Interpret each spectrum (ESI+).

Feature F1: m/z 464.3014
107.086, 10% = C8H11+; 121.102, 20% = C9H13+; 147.117, 13% = C11H15+; 159.117, 9% = C12H15+; 161.133, 9% = C12H17+; 175.149, 10% = C13H19+; 281.227, 21%; 309.221, 18%; 327.233, 59% = C22H31O2+; 328.236, 15%; 355.228, 35% = C23H31O3+; 356.231, 11%; 373.239, 31% = C23H33O4+ (C3H9NO2 lost); 401.233, 100% = C24H33O5+ (C2H9NO lost); 402.237, 35%; 429.262, 12%; 447.274, 23%; 448.278, 9%
Result: C26H42NO6+; most likely C26H38O6 as [M+NH4]+. No structure assigned. Estimated probability 0.99. Retention 1349 s.

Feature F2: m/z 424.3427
60.045, 77% = C2H6NO+; 81.071, 6% = C6H9+; 89.061, 19%; 90.977, 3%; 95.086, 6% = C7H11+; 107.050, 100% = C7H7O+; 108.053, 7%; 133.087, 9%; 195.124, 6%; 239.150, 19%; 282.280, 10% = C18H36NO+; 288.921, 3%; 300.290, 9%; 318.301, 67% = C18H40NO3+; 319.305, 13%; 357.147, 49%; 357.200, 10%; 424.344, 61% = C25H46NO4+ precursor
Result: The ion is C25H46NO4+. Estimated probability 1.00. Retention 1341 s.

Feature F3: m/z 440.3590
57.071, 13% = C4H9+; 59.050, 100% = C3H7O+; 89.060, 13% = C4H9O2+; 90.977, 41%; 115.112, 19% = C7H15O+; 117.091, 6% = C6H13O2+; 158.964, 11%; 173.154, 32% = C10H21O2+; 226.952, 20%; 399.177, 4%; 400.184, 3%; 423.332, 35%; 424.335, 14%; 440.360, 4% = C22H50NO7+ precursor
Result: C22H50NO7+; most likely C22H46O7 as [M+NH4]+. No structure assigned. Estimated probability 0.96. Retention 1352 s.
Ranked candidates for C22H46O7 [M+NH4]+: CCCCOCC(C)OCC(C)OCC(C)OCC(C)OCC(C)OCC(C)O 0.34; CCCCOC(C)COC(C)COC(C)COC(C)COC(C)COC(C)CO 0.07; CCCCOCCCOCCCOCCCOCCCOCCCOCCCO (in silico) 0.03; other 0.56

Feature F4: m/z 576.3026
55.055, 7% = C4H7+; 83.050, 25% = C5H7O+; 85.029, 4% = C4H5O2+; 95.086, 6% = C7H11+; 101.060, 36% = C5H9O2+; 111.045, 65% = C6H7O2+; 129.055, 57% = C6H9O3+; 141.091, 5% = C8H13O2+; 147.066, 11% = C6H11O4+; 169.086, 22% = C9H13O3+; 187.097, 100% = C9H15O4+; 188.101, 10%; 227.128, 16% = C12H19O4+; 245.138, 4%; 373.187, 12% = C18H29O8+; 559.277, 95% = C27H43O12+ (NH3 lost); 560.280, 34%; 576.303, 21% = C27H46NO12+ precursor
Result: C27H46NO12+; most likely C27H42O12 as [M+NH4]+. No structure assigned. Estimated probability 0.90. Retention 1339 s.

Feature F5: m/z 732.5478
57.034, 7% = C3H5O+; 59.050, 100% = C3H7O+; 60.053, 4%; 115.076, 4%; 117.092, 37% = C6H13O2+; 175.133, 20% = C9H19O3+; 233.175, 14% = C12H25O4+; 291.217, 6%; 715.514, 7%; 732.546, 15% = C36H78NO13+ precursor
Result: C36H74O13, seen as [M+NH4]+; assigned to PPG (12), CC(O)COC(C)COC(C)COC(C)COC(C)COC(C)COC(C)COC(C)COC(C)COC(C)COC(C)COC(C)CO. Estimated probability 0.94. Retention 1336 s.
Ranked candidates for C36H74O13 [M+NH4]+: PPG (12), CC(O)COC(C)COC(C)COC(C)COC(C)COC(C)COC(C)COC(C)COC(C)COC(C)COC(C)COC(C)CO 0.94; other 0.06

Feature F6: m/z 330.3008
60.045, 11% = C2H6NO+; 69.071, 3%; 74.061, 100% = C3H8NO+; 95.086, 4%; 98.985, 37%; 99.045, 5% = C5H7O2+; 176.990, 6%; 330.301, 31% = C19H40NO3+ precursor
Result: The ion is C19H40NO3+. Estimated probability 0.99. Retention 1343 s.

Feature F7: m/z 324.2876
57.071, 7% = C4H9+; 67.055, 26% = C5H7+; 69.071, 10% = C5H9+; 71.086, 9% = C5H11+; 79.055, 8% = C6H7+; 81.071, 21% = C6H9+; 83.086, 8% = C6H11+; 91.055, 20%; 95.086, 23% = C7H11+; 105.034, 8%; 107.086, 9% = C8H11+; 109.102, 26% = C8H13+; 121.102, 8% = C9H13+; 145.101, 7%; 284.296, 20% = C18H38NO+ (HNaO lost); 293.213, 9%; 307.226, 9%; 324.289, 100% = C18H39NNaO2+ precursor
Result: The ion is C18H39NNaO2+. This ion alone may not settle the call. Estimated probability 0.92. Retention 1345 s.

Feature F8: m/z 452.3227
55.055, 6% = C4H7+; 57.071, 6% = C4H9+; 61.029, 13% = C2H5O2+; 69.034, 13% = C4H5O+; 69.071, 5% = C5H9+; 85.029, 100% = C4H5O2+; 89.060, 54% = C4H9O2+; 97.029, 28% = C5H5O2+; 101.060, 22% = C5H9O2+; 127.040, 35% = C6H7O3+; 133.086, 24% = C6H13O3+; 145.050, 53% = C6H9O4+; 163.060, 6%; 173.118, 6% = C9H17O3+; 197.190, 15%; 227.238, 18% = C15H31O+; 239.149, 65% = C10H23O6+; 371.164, 38%
Result: C22H46NO8+; most likely C22H42O8 as [M+NH4]+. No structure assigned. Estimated probability 0.99. Retention 1349 s.
Ranked candidates for C22H42O8 [M+NH4]+: CCCCCCCCCCCCCCC(OC1OC(CO)C(O)C(O)C1O)C(=O)O (in silico) 0.12; other 0.88

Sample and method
Sample origin: Cyrtopodium glutiniferum
Instrument: Q Exactive Plus
Preparation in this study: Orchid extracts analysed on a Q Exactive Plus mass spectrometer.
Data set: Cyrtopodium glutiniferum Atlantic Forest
